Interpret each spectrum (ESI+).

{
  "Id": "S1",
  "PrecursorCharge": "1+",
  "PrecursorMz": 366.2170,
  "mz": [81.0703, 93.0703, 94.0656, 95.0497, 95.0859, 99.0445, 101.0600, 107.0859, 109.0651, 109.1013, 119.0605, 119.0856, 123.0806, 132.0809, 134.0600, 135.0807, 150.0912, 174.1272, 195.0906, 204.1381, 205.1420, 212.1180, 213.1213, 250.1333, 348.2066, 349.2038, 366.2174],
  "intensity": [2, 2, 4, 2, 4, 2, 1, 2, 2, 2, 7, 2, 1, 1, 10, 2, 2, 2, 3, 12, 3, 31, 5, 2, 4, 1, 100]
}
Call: Likely formula C22H27N3O2 ([M+H]+, ion C22H28N3O2+). It comes off at 232 s.
Peak formulas, by exact mass: 366.2174: C22H28N3O2+ (precursor); 348.2066: C22H26N3O+ (H2O lost); 250.1333: C16H16N3+; 212.1180: C13H14N3+; 204.1381: C13H18NO+; 174.1272: C12H16N+; 150.0912: C9H12NO+; 135.0807: C9H11O+; 134.0600: C8H8NO+; 132.0809: C9H10N+; 123.0806: C8H11O+; 119.0856: C9H11+; 119.0605: C7H7N2+; 109.1013: C8H13+; 109.0651: C7H9O+; 107.0859: C8H11+; 101.0600: C5H9O2+; 99.0445: C5H7O2+; 95.0859: C7H11+; 95.0497: C6H7O+; 94.0656: C6H8N+; 93.0703: C7H9+; 81.0703: C6H9+

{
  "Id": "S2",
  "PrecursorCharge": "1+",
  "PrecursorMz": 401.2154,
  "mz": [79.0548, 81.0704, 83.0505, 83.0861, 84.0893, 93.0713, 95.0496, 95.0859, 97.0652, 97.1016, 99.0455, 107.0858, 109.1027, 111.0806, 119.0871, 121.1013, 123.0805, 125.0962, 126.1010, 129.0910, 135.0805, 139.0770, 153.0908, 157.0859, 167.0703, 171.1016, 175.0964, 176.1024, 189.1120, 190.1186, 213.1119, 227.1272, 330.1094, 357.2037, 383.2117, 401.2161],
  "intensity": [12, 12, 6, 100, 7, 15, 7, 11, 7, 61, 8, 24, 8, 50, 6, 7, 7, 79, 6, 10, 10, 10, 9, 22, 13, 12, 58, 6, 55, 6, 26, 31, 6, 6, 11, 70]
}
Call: Composition C20H33O8+; not identified further. May be an in-source fragment. It comes off at 227 s.
Peak formulas, by exact mass: 401.2161: C20H33O8+ (precursor); 227.1272: C12H19O4+; 213.1119: C11H17O4+; 189.1120: C9H17O4+; 175.0964: C8H15O4+; 171.1016: C9H15O3+; 167.0703: C9H11O3+; 157.0859: C8H13O3+; 153.0908: C9H13O2+; 135.0805: C9H11O+; 129.0910: C7H13O2+; 125.0962: C8H13O+; 123.0805: C8H11O+; 121.1013: C9H13+; 111.0806: C7H11O+; 107.0858: C8H11+; 97.1016: C7H13+; 97.0652: C6H9O+; 95.0859: C7H11+; 95.0496: C6H7O+; 83.0861: C6H11+; 81.0704: C6H9+; 79.0548: C6H7+

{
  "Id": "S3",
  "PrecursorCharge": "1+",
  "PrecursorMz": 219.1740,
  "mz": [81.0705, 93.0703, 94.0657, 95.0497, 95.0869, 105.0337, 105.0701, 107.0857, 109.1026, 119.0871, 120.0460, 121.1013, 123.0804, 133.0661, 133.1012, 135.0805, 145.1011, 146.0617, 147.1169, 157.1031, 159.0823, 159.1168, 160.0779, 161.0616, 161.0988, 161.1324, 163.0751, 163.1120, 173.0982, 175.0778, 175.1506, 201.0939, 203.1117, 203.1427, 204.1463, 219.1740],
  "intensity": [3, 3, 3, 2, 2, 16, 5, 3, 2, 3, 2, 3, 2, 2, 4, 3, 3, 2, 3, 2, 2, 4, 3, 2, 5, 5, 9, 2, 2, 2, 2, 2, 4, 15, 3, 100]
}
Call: Composition C15H23O+; not identified further. It comes off at 229 s.
Peak formulas, by exact mass: 219.1740: C15H23O+ (precursor); 203.1427: C14H19O+ (CH4 lost); 163.1120: C11H15O+ (C4H8 lost); 161.1324: C12H17+ (C3H6O lost); 159.1168: C12H15+ (C3H8O lost); 147.1169: C11H15+ (C4H8O lost); 145.1011: C11H13+ (C4H10O lost); 135.0805: C9H11O+ (C6H12 lost); 133.1012: C10H13+ (C5H10O lost); 123.0804: C8H11O+ (C7H12 lost); 121.1013: C9H13+ (C6H10O lost); 107.0857: C8H11+; 105.0701: C8H9+; 105.0337: C7H5O+; 95.0497: C6H7O+; 93.0703: C7H9+; 81.0705: C6H9+

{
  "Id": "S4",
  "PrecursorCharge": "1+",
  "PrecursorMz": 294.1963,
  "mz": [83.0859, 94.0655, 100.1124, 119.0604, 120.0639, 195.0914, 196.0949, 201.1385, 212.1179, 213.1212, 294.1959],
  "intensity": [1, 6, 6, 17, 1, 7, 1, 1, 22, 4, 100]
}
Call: Likely formula C19H23N3 ([M+H]+, ion C19H24N3+). It comes off at 231 s.
Possible structures for C19H23N3 [M+H]+ (probability): 2-cyclohexyl-1,3-diphenylguanidine, c1ccc(NC(=NC2CCCCC2)Nc2ccccc2)cc1 (0.30); none of these (0.70)
Peak formulas, by exact mass: 294.1959: C19H24N3+ (precursor); 212.1179: C13H14N3+ (C6H10 lost); 201.1385: C13H17N2+ (C6H7N lost); 195.0914: C13H11N2+ (C6H13N lost); 119.0604: C7H7N2+; 100.1124: C6H14N+; 94.0655: C6H8N+; 83.0859: C6H11+

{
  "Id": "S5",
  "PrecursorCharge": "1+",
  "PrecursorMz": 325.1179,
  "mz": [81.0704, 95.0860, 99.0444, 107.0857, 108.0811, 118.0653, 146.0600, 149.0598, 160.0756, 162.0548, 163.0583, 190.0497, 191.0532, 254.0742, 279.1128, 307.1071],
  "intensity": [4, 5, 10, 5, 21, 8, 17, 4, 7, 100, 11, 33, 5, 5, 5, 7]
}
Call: Likely formula C18H16N2O4 ([M+H]+, ion C18H17N2O4+). It comes off at 235 s.
Peak formulas, by exact mass: 307.1071: C18H15N2O3+ (H2O lost); 279.1128: C17H15N2O2+ (CH2O2 lost); 190.0497: C10H8NO3+; 162.0548: C9H8NO2+; 160.0756: C10H10NO+; 149.0598: C9H9O2+; 146.0600: C9H8NO+; 118.0653: C8H8N+; 108.0811: C7H10N+; 107.0857: C8H11+; 99.0444: C5H7O2+; 95.0860: C7H11+; 81.0704: C6H9+

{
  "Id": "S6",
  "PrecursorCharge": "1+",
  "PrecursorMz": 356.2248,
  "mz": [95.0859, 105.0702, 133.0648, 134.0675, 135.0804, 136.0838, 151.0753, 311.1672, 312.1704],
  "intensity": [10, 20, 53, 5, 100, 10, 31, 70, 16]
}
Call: C19H34NO3S+ fits the precursor and fragments; [M+H]+ of C19H33NO3S. Structure not assigned. It comes off at 232 s.
Peak formulas, by exact mass: 311.1672: C17H27O3S+ (C2H7N lost); 151.0753: C9H11O2+; 135.0804: C9H11O+; 133.0648: C9H9O+; 105.0702: C8H9+; 95.0859: C7H11+

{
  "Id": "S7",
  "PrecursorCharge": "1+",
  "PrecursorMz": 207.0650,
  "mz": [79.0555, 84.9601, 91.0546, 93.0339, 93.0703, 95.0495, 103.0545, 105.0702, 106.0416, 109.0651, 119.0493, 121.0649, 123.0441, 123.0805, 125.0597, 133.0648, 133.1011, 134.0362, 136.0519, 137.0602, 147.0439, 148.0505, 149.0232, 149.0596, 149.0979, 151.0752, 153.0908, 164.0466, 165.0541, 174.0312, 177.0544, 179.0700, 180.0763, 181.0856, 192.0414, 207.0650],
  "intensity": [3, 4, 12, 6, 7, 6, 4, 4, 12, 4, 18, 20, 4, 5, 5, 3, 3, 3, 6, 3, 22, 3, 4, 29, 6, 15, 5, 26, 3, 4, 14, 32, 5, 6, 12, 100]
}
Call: Composition C11H11O4+; not identified further. It comes off at 230 s.
Possible structures (probability): 4-(hydroxymethyl)-5,7-dimethoxy-3H-2-benzofuran-1-one, COc1cc(OC)c2c(c1CO)COC2=O as [M+H-H2O]+ (0.07); 5,7-dimethoxy-1-benzofuran-2-carbaldehyde, COc1cc(OC)c2oc(C=O)cc2c1 as [M+H]+ (0.04); none of these (0.89)
Peak formulas, by exact mass: 207.0650: C11H11O4+ (precursor); 192.0414: C10H8O4+•; 179.0700: C10H11O3+ (CO lost); 177.0544: C10H9O3+ (CH2O lost); 174.0312: C10H6O3+•; 165.0541: C9H9O3+ (C2H2O lost); 164.0466: C9H8O3+•; 151.0752: C9H11O2+ (C2O2 lost); 149.0596: C9H9O2+ (C2H2O2 lost); 149.0232: C8H5O3+ (C3H6O lost); 147.0439: C9H7O2+ (C2H4O2 lost); 137.0602: C8H9O2+ (C3H2O2 lost); 136.0519: C8H8O2+•; 133.0648: C9H9O+ (C2H2O3 lost); 125.0597: C7H9O2+ (C4H2O2 lost); 123.0805: C8H11O+ (C3O3 lost); 123.0441: C7H7O2+ (C4H4O2 lost); 121.0649: C8H9O+ (C3H2O3 lost); 119.0493: C8H7O+ (C3H4O3 lost); 109.0651: C7H9O+ (C4H2O3 lost); 106.0416: C7H6O+•; 105.0702: C8H9+; 103.0545: C8H7+; 95.0495: C6H7O+; 93.0703: C7H9+; 93.0339: C6H5O+; 91.0546: C7H7+

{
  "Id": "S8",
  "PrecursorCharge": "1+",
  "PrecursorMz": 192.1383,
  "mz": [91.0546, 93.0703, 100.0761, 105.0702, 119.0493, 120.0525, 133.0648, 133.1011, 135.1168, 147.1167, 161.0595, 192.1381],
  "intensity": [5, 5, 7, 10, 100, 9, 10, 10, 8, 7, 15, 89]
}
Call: Composition C12H18NO+; not identified further. It comes off at 235 s.
Peak formulas, by exact mass: 192.1381: C12H18NO+ (precursor); 147.1167: C11H15+ (CH3NO lost); 135.1168: C10H15+ (C2H3NO lost); 133.1011: C10H13+ (C2H5NO lost); 133.0648: C9H9O+ (C3H9N lost); 119.0493: C8H7O+ (C4H11N lost); 105.0702: C8H9+ (C4H9NO lost); 100.0761: C5H10NO+ (C7H8 lost); 93.0703: C7H9+ (C5H9NO lost); 91.0546: C7H7+

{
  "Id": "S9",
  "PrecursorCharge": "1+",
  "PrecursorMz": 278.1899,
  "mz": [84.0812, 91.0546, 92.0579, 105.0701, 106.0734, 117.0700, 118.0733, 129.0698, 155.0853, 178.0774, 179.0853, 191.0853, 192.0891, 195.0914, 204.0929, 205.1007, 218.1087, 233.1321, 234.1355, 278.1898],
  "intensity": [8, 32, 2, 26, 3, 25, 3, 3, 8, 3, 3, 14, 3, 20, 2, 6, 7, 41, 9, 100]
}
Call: Composition C20H24N+; not identified further. It comes off at 228 s.
Peak formulas, by exact mass: 278.1898: C20H24N+ (precursor); 233.1321: C18H17+ (C2H7N lost); 218.1087: C17H14+•; 205.1007: C16H13+ (C4H11N lost); 191.0853: C15H11+ (C5H13N lost); 179.0853: C14H11+ (C6H13N lost); 155.0853: C12H11+; 129.0698: C10H9+; 117.0700: C9H9+; 105.0701: C8H9+; 91.0546: C7H7+; 84.0812: C5H10N+

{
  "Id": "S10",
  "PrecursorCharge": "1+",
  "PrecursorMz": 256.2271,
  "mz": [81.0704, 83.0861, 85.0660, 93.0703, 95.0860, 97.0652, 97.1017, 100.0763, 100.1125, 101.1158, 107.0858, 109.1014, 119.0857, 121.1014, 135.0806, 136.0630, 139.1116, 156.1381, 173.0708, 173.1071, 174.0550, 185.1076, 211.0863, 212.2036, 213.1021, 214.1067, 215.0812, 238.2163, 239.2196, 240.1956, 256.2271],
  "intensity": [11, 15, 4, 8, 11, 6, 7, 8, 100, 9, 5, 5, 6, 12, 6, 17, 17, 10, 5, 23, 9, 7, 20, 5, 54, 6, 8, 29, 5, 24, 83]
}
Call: Composition C15H30NO2+; not identified further. It comes off at 233 s.
Peak formulas, by exact mass: 256.2271: C15H30NO2+ (precursor); 240.1956: C14H26NO2+ (CH4 lost); 238.2163: C15H28NO+ (H2O lost); 156.1381: C9H18NO+; 139.1116: C9H15O+; 135.0806: C9H11O+; 121.1014: C9H13+; 119.0857: C9H11+; 109.1014: C8H13+; 107.0858: C8H11+; 100.1125: C6H14N+; 100.0763: C5H10NO+; 97.1017: C7H13+; 97.0652: C6H9O+; 95.0860: C7H11+; 93.0703: C7H9+; 83.0861: C6H11+; 81.0704: C6H9+

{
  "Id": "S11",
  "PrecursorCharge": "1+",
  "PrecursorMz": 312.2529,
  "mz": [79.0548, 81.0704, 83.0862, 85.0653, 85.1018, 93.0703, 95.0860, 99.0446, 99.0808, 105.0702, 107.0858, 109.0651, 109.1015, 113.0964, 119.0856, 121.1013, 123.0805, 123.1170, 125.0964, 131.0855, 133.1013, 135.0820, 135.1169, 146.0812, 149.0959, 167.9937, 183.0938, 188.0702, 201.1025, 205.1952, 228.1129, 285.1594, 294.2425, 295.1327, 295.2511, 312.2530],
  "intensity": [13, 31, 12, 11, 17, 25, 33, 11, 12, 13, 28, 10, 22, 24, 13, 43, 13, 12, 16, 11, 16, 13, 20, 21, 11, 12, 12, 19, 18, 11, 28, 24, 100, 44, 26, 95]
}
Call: Composition C18H34NO3+; not identified further. It comes off at 235 s.
Peak formulas, by exact mass: 312.2530: C18H34NO3+ (precursor); 294.2425: C18H32NO2+ (H2O lost); 205.1952: C15H25+; 149.0959: C10H13O+; 135.1169: C10H15+; 133.1013: C10H13+; 131.0855: C10H11+; 125.0964: C8H13O+; 123.1170: C9H15+; 123.0805: C8H11O+; 121.1013: C9H13+; 119.0856: C9H11+; 113.0964: C7H13O+; 109.1015: C8H13+; 109.0651: C7H9O+; 107.0858: C8H11+; 105.0702: C8H9+; 99.0808: C6H11O+; 99.0446: C5H7O2+; 95.0860: C7H11+; 93.0703: C7H9+; 85.1018: C6H13+; 85.0653: C5H9O+; 83.0862: C6H11+; 81.0704: C6H9+; 79.0548: C6H7+

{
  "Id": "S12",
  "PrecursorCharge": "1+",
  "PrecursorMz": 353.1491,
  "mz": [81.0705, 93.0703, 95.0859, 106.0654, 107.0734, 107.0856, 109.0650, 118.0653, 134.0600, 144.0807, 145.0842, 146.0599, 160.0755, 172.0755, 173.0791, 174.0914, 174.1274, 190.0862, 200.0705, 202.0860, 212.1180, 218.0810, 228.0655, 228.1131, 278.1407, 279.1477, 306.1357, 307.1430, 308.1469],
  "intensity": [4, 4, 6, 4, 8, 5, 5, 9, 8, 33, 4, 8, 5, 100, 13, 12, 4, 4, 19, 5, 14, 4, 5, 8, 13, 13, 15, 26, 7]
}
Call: Likely formula C20H20N2O4 ([M+H]+, ion C20H21N2O4+). It comes off at 231 s.
Peak formulas, by exact mass: 307.1430: C19H19N2O2+ (CH2O2 lost); 306.1357: C19H18N2O2+•; 278.1407: C18H18N2O+•; 228.0655: C13H10NO3+; 218.0810: C12H12NO3+; 202.0860: C12H12NO2+; 200.0705: C12H10NO2+; 190.0862: C11H12NO2+; 174.1274: C12H16N+; 174.0914: C11H12NO+; 172.0755: C11H10NO+; 160.0755: C10H10NO+; 146.0599: C9H8NO+; 144.0807: C10H10N+; 134.0600: C8H8NO+; 118.0653: C8H8N+; 109.0650: C7H9O+; 107.0856: C8H11+; 106.0654: C7H8N+; 95.0859: C7H11+; 93.0703: C7H9+; 81.0705: C6H9+

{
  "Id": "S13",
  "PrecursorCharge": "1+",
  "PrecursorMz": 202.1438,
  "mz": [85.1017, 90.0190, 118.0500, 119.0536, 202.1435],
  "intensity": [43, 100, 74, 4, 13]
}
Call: Likely formula C10H19NO3 ([M+H]+, ion C10H20NO3+). Likely class: Carboxylic acids and derivatives. It comes off at 232 s.
Peak formulas, by exact mass: 202.1435: C10H20NO3+ (precursor); 118.0500: C4H8NO3+ (C6H12 lost); 90.0190: C2H4NO3+; 85.1017: C6H13+

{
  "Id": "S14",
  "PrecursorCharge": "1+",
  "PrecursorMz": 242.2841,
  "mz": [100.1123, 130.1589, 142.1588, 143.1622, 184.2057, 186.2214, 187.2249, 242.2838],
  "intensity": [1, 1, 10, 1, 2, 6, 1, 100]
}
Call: Level 2: Tetrabutylammonium | C16H36N | [M]+ | CCCC[N+](CCCC)(CCCC)CCCC. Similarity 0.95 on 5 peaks. It comes off at 238 s.
Peak formulas, by exact mass: 242.2838: C16H36N+ (precursor); 186.2214: C12H28N+ (C4H8 lost); 184.2057: C12H26N+ (C4H10 lost); 142.1588: C9H20N+; 130.1589: C8H20N+; 100.1123: C6H14N+

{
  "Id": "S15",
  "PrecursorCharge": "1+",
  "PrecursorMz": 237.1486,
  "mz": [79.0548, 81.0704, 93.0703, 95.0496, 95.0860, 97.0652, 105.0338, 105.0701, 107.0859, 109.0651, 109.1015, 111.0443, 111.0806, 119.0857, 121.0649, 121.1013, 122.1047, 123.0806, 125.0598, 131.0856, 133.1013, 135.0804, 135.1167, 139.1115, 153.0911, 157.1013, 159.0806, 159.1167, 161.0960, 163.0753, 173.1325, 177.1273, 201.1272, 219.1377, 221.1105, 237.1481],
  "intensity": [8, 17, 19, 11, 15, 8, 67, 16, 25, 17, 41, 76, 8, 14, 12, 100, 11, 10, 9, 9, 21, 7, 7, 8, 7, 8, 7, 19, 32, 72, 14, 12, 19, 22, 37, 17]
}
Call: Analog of 7-methylidene-10-oxo-4-propan-2-ylundec-5-enoic acid (C=C(C=CC(CCC(=O)O)C(C)C)CCC(C)=O); mass difference -16.0313, -CH4. Ion C14H21O3+, neutral C14H20O3. The scaffold is a hypothesis. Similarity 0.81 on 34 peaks. It comes off at 234 s.
Peak formulas, by exact mass: 237.1481: C14H21O3+ (precursor); 219.1377: C14H19O2+ (H2O lost); 201.1272: C14H17O+ (2 H2O lost); 177.1273: C12H17O+ (C2H4O2 lost); 173.1325: C13H17+ (CH2O2 + H2O lost); 163.0753: C10H11O2+ (C4H10O lost); 161.0960: C11H13O+ (C3H8O2 lost); 159.1167: C12H15+ (C2H6O3 lost); 159.0806: C11H11O+ (C3H10O2 lost); 157.1013: C12H13+ (C2H8O3 lost); 153.0911: C9H13O2+ (C5H8O lost); 139.1115: C9H15O+ (C5H6O2 lost); 135.1167: C10H15+; 133.1013: C10H13+; 131.0856: C10H11+; 125.0598: C7H9O2+; 123.0806: C8H11O+; 121.1013: C9H13+; 121.0649: C8H9O+; 119.0857: C9H11+; 111.0806: C7H11O+; 111.0443: C6H7O2+; 109.1015: C8H13+; 109.0651: C7H9O+; 107.0859: C8H11+; 105.0701: C8H9+; 105.0338: C7H5O+; 97.0652: C6H9O+; 95.0860: C7H11+; 95.0496: C6H7O+; 93.0703: C7H9+; 81.0704: C6H9+; 79.0548: C6H7+

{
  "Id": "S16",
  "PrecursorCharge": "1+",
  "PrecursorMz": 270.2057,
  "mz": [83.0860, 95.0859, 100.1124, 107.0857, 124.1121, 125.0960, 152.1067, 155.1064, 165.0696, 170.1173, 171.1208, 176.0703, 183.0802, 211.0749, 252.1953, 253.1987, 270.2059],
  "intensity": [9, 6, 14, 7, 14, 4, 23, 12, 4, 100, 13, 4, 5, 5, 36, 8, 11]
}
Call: Likely formula C15H27NO3 ([M+H]+, ion C15H28NO3+). It comes off at 228 s.
Peak formulas, by exact mass: 270.2059: C15H28NO3+ (precursor); 252.1953: C15H26NO2+ (H2O lost); 170.1173: C9H16NO2+; 155.1064: C9H15O2+; 152.1067: C9H14NO+; 125.0960: C8H13O+; 124.1121: C8H14N+; 107.0857: C8H11+; 100.1124: C6H14N+; 95.0859: C7H11+; 83.0860: C6H11+

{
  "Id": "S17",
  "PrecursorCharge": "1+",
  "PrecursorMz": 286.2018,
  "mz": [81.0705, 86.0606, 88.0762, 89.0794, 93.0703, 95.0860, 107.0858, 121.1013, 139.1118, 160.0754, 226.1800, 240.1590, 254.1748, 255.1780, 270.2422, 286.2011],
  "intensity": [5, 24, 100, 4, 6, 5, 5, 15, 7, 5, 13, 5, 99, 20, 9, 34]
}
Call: Composition C15H28NO4+; not identified further. It comes off at 236 s.
Peak formulas, by exact mass: 286.2011: C15H28NO4+ (precursor); 254.1748: C14H24NO3+ (CH4O lost); 240.1590: C13H22NO3+ (C2H6O lost); 226.1800: C13H24NO2+ (C2H4O2 lost); 139.1118: C9H15O+; 121.1013: C9H13+; 107.0858: C8H11+; 95.0860: C7H11+; 93.0703: C7H9+; 88.0762: C4H10NO+; 86.0606: C4H8NO+; 81.0705: C6H9+

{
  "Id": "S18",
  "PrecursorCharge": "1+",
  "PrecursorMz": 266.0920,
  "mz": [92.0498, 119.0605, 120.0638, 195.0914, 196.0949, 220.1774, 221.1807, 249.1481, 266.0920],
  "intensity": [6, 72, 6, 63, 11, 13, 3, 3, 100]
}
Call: Likely formula C15H11N3O2 ([M+H]+, ion C15H12N3O2+). It comes off at 228 s.
Peak formulas, by exact mass: 266.0920: C15H12N3O2+ (precursor); 195.0914: C13H11N2+ (C2HNO2 lost); 119.0605: C7H7N2+; 92.0498: C6H6N+

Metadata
Source given for the study: Bike
Acquired on: Q Exactive
Study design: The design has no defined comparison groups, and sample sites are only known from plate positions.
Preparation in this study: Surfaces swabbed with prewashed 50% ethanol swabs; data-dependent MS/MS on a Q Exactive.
Material: swab of bike, helmet or lock surface
Extract: 50% ethanol swab
Setting: bike and helmet surfaces
Study: Wide MS Course Human Habitat Group 1
